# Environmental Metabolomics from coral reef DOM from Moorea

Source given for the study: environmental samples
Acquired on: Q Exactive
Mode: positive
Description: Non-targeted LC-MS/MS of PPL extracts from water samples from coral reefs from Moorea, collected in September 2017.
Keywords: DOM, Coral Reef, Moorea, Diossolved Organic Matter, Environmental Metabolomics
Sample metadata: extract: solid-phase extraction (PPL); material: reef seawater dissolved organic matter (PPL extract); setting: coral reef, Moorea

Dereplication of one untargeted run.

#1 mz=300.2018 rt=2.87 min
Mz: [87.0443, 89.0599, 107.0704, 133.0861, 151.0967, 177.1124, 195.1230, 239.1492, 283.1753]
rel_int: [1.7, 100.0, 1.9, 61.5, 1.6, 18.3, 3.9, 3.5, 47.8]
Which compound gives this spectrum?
Best structure, with high confidence: Hexaethylene glycol, OCCOCCOCCOCCOCCOCCO (C12H26O7, [M+NH4]+).
Possible structures for C12H26O7 [M+NH4]+ (probability): Hexaethylene glycol, OCCOCCOCCOCCOCCOCCO: 95%; something else: 5%

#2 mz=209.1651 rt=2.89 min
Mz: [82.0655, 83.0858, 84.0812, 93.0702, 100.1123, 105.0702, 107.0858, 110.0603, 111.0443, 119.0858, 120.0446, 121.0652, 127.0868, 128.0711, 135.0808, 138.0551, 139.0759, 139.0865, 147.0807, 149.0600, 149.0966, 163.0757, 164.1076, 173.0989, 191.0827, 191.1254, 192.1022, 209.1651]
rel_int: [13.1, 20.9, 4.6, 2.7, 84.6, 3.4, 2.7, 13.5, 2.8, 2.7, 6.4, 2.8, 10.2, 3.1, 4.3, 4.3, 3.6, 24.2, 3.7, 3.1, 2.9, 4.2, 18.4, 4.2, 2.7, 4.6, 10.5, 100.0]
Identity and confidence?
Ion formula C12H21N2O+; adduct and structure open.

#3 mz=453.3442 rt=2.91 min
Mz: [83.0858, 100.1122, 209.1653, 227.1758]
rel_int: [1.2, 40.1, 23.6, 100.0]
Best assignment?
Ion formula C24H45N4O4+; adduct and structure open.

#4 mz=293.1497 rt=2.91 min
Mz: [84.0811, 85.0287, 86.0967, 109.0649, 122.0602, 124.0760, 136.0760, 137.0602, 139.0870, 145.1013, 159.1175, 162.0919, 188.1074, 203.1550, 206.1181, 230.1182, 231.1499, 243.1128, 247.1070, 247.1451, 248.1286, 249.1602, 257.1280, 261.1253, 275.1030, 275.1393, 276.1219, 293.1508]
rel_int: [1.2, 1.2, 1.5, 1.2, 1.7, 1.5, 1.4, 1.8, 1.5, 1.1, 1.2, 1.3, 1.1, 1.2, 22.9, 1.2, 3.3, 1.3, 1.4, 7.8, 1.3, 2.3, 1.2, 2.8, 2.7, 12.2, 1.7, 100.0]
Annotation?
Ion formula C15H21N2O4+; adduct and structure open.

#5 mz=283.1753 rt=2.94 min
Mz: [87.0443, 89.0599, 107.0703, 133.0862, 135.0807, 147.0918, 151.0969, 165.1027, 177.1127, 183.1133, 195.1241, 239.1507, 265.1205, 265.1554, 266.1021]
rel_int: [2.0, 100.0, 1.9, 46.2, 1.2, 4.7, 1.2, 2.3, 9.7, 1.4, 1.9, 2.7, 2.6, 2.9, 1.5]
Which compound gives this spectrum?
Hexaethylene glycol, C12H26O7, [M+H]+, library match (level 2). SMILES OCCOCCOCCOCCOCCOCCO

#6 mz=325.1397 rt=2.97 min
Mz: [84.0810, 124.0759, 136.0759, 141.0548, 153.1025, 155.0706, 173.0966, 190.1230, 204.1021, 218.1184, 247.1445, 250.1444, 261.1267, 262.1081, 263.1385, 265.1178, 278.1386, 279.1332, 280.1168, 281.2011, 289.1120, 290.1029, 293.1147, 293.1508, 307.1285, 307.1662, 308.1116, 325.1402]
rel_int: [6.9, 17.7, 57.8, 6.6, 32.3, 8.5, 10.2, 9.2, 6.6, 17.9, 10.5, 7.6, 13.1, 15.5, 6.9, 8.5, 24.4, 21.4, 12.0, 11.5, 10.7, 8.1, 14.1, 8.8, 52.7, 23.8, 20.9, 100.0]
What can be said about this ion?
Ion formula C15H21N2O6+; adduct and structure open.

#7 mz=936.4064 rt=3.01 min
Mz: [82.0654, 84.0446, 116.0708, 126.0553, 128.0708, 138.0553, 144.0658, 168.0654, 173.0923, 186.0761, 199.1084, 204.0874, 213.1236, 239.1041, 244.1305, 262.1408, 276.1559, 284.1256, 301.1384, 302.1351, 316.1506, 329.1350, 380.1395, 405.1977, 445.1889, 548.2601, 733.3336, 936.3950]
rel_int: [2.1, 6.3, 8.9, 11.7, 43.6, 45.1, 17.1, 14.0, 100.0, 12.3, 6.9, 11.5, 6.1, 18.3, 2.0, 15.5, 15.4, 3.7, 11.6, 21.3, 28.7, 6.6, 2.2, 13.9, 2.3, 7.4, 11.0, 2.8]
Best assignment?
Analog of (NAG)(anNAM)-AemG (CC(=O)NC1C(OC2C3COC(O3)C(NC(C)=O)C2OC(C)C(=O)NC(C)C(=O)NC(CCC(=O)NC(CCCC(N)C(=O)O)C(=O)NCC(=O)O)C(=O)O)OC(CO)C(O)C1O); mass difference +28.0313, +C2H4. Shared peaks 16, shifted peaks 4. Formula C38H61N7O20, [M+H]+. The scaffold is a hypothesis.

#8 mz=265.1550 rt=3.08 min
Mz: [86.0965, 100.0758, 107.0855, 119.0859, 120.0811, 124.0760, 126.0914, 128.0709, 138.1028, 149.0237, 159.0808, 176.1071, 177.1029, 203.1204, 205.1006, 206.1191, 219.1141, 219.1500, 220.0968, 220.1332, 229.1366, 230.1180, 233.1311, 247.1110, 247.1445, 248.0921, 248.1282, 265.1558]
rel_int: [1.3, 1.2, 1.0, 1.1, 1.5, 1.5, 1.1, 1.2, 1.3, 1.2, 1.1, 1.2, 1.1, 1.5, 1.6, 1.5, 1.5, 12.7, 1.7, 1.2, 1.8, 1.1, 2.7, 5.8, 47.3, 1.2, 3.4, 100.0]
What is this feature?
Ion formula C14H21N2O3+; adduct and structure open.

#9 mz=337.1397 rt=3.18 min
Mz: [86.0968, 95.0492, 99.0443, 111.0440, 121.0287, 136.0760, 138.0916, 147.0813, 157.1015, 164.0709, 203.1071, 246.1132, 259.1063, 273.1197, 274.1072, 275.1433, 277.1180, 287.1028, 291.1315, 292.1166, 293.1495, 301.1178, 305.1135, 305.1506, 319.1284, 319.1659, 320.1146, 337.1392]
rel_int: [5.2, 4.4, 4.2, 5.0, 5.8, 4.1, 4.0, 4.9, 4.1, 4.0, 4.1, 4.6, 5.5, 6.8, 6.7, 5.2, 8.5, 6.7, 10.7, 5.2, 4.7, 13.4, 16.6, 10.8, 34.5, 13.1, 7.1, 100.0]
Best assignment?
Ion formula C16H21N2O6+; adduct and structure open.

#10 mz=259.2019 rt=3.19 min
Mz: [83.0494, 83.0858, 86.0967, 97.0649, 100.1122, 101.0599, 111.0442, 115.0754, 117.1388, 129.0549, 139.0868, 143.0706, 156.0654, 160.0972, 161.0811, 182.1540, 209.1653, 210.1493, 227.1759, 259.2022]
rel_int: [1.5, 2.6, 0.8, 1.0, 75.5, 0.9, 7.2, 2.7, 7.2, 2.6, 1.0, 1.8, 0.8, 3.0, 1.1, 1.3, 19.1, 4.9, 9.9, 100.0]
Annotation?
Likely formula C13H26N2O3 ([M+H]+, ion C13H27N2O3+).
Possible structures for C13H26N2O3 [M+H]+ (probability): methyl 6-(6-aminohexylamino)-6-oxohexanoate, COC(=O)CCCCC(=O)NCCCCCCN: 45%; 7-(6-aminohexylamino)-7-oxoheptanoic acid, NCCCCCCNC(=O)CCCCCC(=O)O: 18%; something else: 37%

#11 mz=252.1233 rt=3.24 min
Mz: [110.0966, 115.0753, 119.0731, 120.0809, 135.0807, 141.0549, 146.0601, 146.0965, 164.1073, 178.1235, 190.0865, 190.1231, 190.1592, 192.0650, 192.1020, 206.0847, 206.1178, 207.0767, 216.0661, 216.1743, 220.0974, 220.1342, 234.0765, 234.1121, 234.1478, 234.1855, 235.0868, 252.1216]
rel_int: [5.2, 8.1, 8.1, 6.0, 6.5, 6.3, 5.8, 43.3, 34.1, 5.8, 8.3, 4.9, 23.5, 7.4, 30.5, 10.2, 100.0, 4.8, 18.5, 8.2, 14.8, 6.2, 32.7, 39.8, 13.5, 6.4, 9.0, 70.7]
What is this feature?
Likely formula C13H17NO4 ([M+H]+, ion C13H18NO4+).

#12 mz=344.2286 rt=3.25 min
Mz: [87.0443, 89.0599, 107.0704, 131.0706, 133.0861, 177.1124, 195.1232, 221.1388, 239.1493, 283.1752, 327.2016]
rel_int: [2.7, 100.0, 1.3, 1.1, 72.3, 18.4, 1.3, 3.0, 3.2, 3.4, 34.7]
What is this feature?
Best structure, with high confidence: heptaethylene glycol, OCCOCCOCCOCCOCCOCCOCCO (C14H30O8, [M+NH4]+).
Possible structures for C14H30O8 [M+NH4]+ (probability): heptaethylene glycol, OCCOCCOCCOCCOCCOCCOCCO: 96%; something else: 4%
